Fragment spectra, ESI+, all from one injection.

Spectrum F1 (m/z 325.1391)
m/z: 84.0809; Int: 64 (C5H10N+) | m/z: 261.1249; Int: 81 | m/z: 262.1069; Int: 68 (C14H16NO4+ loss of CH5NO2) | m/z: 263.1401; Int: 51 (C14H19N2O3+ loss of CH2O3) | m/z: 279.1333; Int: 113 (C14H19N2O4+ loss of CH2O2) | m/z: 289.1172; Int: 97 | m/z: 307.0904; Int: 79 | m/z: 307.1293; Int: 424 (C15H19N2O5+ loss of H2O) | m/z: 308.1110; Int: 109 | m/z: 325.1402; Int: 999 (precursor)
Interpretation: The ion is C15H21N2O6+. (p = 0.99). RT = 2.2 min

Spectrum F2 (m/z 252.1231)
m/z: 188.1066; Int: 30 | m/z: 206.1175; Int: 43 (C12H16NO2+ loss of CH2O2) | m/z: 216.1020; Int: 48 (C13H14NO2+ loss of 2 H2O) | m/z: 234.1126; Int: 999 (C13H16NO3+ loss of H2O) | m/z: 234.1505; Int: 30 | m/z: 252.1233; Int: 312 (precursor)
Interpretation: C13H18NO4+; most likely C13H17NO4 as [M+H]+. No structure assigned. (p = 0.95). RT = 2.3 min

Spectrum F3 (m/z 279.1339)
m/z: 83.0493; Int: 45 (C5H7O+) | m/z: 87.0442; Int: 238 (C4H7O2+) | m/z: 111.0441; Int: 76 (C6H7O2+) | m/z: 120.0809; Int: 67 (C8H10N+) | m/z: 132.0657; Int: 77 (C5H10NO3+) | m/z: 149.0235; Int: 51 (C8H5O3+) | m/z: 216.1025; Int: 40 (C13H14NO2+ loss of CH5NO2) | m/z: 261.1237; Int: 143 (C14H17N2O3+ loss of H2O) | m/z: 262.1070; Int: 55 (C14H16NO4+ loss of NH3) | m/z: 279.1351; Int: 999 (precursor)
Interpretation: The ion is C14H19N2O4+. (p = 0.91). RT = 2.3 min

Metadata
Source given for the study: environmental samples
Acquired on: Q Exactive
Study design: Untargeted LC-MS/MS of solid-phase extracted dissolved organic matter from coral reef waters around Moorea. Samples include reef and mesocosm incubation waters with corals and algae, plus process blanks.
Setting: coral reef, Moorea
Material: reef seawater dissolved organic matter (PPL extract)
Extract: solid-phase extraction (PPL)
Dataset: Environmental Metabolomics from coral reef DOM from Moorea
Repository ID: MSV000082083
